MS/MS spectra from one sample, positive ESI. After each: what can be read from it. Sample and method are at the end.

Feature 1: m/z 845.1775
x=153.019 y=3
x=188.024 y=3
x=261.039 y=5 <C13H9O6+>
x=273.039 y=48 <C14H9O6+>
x=285.039 y=6 <C15H9O6+>
x=299.056 y=4 <C16H11O6+>
x=303.050 y=100 <C15H11O7+>
x=327.050 y=37 <C17H11O7+>
x=339.050 y=11 <C18H11O7+>
x=351.050 y=8 <C19H11O7+>
x=357.060 y=16 <C18H13O8+>
x=369.061 y=21 <C19H13O8+>
x=373.904 y=2
x=387.071 y=17 <C19H15O9+>
x=405.082 y=18 <C19H17O10+>
x=416.393 y=2
x=423.094 y=13
x=470.516 y=2
x=511.238 y=3
x=539.786 y=3
x=745.373 y=3
Annotation?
Ion formula C38H37O22+; adduct and structure open. Estimated probability 1.00. Elutes at 259 s.
Ranked candidates for C19H18O11 [2M+H]+: Mangiferin, O=c1c2cc(O)c(O)cc2oc2cc(O)c(C3OC(CO)C(O)C(O)C3O)c(O)c12 (30%); Isomangiferin, O=c1c2cc(O)c(O)cc2oc2c(C3OC(CO)C(O)C(O)C3O)c(O)cc(O)c12 (8%); O=c1c2c(O)cc(O)cc2oc2cc(O)c(C3OC(CO)C(O)C(O)C3O)c(O)c12 (6%); O=c1c2cc(O)c(C3OC(CO)C(O)C(O)C3O)c(O)c2oc2c(O)ccc(O)c12 (3%); not listed (53%)

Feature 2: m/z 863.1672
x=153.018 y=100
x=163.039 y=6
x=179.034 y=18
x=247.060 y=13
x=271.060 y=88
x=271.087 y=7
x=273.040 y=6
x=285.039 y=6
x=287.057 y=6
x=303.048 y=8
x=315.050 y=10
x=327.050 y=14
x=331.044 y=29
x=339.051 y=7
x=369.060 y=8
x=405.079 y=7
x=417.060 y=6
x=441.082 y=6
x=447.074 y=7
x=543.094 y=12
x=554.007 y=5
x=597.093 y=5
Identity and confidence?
Unassigned. Elutes at 260 s.

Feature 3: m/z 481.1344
x=61.029 y=11 <C2H5O2+>
x=73.029 y=4 <C3H5O2+>
x=85.029 y=17 <C4H5O2+>
x=91.039 y=19 <C3H7O3+>
x=97.029 y=8 <C5H5O2+>
x=127.039 y=7 <C6H7O3+>
x=139.039 y=10 <C7H7O3+>
x=141.055 y=11 <C7H9O3+>
x=145.050 y=4 <C6H9O4+>
x=151.039 y=9 <C8H7O3+>
x=153.019 y=4 <C7H5O4+>
x=153.055 y=55 <C8H9O3+>
x=155.034 y=12 <C7H7O4+>
x=165.055 y=15 <C9H9O3+>
x=179.034 y=11 <C9H7O4+>
x=193.050 y=5 <C10H9O4+>
x=273.076 y=5 <C15H13O5+>
x=291.086 y=10 <C15H15O6+>
x=301.071 y=37 <C16H13O6+>
x=303.087 y=5 <C16H15O6+>
x=317.066 y=6 <C16H13O7+>
x=319.081 y=100 <C16H15O7+>
What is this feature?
C22H25O12+; most likely C22H24O12 as [M+H]+. No structure assigned. Estimated probability 0.82. Elutes at 266 s.

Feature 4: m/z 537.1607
x=55.055 y=4
x=85.029 y=13 <C4H5O2+>
x=101.060 y=9 <C5H9O2+>
x=111.045 y=12 <C6H7O2+>
x=121.029 y=45 <C7H5O2+>
x=129.055 y=20 <C6H9O3+>
x=147.065 y=22 <C6H11O4+>
x=151.039 y=6 <C8H7O3+>
x=169.050 y=4
x=177.019 y=6 <C9H5O4+>
x=195.029 y=52 <C9H7O5+>
x=219.030 y=4
x=223.061 y=6 <C11H11O5+>
x=261.039 y=4
x=271.060 y=100 <C15H11O5+>
x=289.071 y=18 <C15H13O6+>
x=291.109 y=7 <C12H19O8+>
x=313.073 y=6
x=325.070 y=5 <C18H13O6+>
x=338.062 y=5
x=357.428 y=4
x=505.298 y=4
Annotation?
C25H29O13+; most likely C25H28O13 as [M+H]+. No structure assigned. Estimated probability 0.90. Elutes at 262 s.

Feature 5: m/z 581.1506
x=85.029 y=4 <C4H5O2+>
x=87.045 y=52 <C4H7O2+>
x=121.029 y=35 <C7H5O2+>
x=127.039 y=5 <C6H7O3+>
x=145.049 y=4 <C6H9O4+>
x=151.039 y=7 <C8H7O3+>
x=153.054 y=3
x=155.981 y=2
x=177.018 y=8 <C9H5O4+>
x=183.028 y=2
x=195.029 y=46 <C9H7O5+>
x=223.061 y=3
x=247.060 y=6 <C13H11O5+>
x=259.059 y=4
x=261.040 y=3
x=271.060 y=100 <C15H11O5+>
x=289.071 y=10 <C15H13O6+>
x=313.071 y=3
x=338.038 y=3
Which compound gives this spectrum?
Best ion formula, uncertain: C26H29O15+. Estimated probability 0.80. Elutes at 264 s.

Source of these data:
Source: Mangifera indica
MS platform: Orbitrap Fusion
Material: leaf
Setting: botanical garden, adult live plants
Dataset: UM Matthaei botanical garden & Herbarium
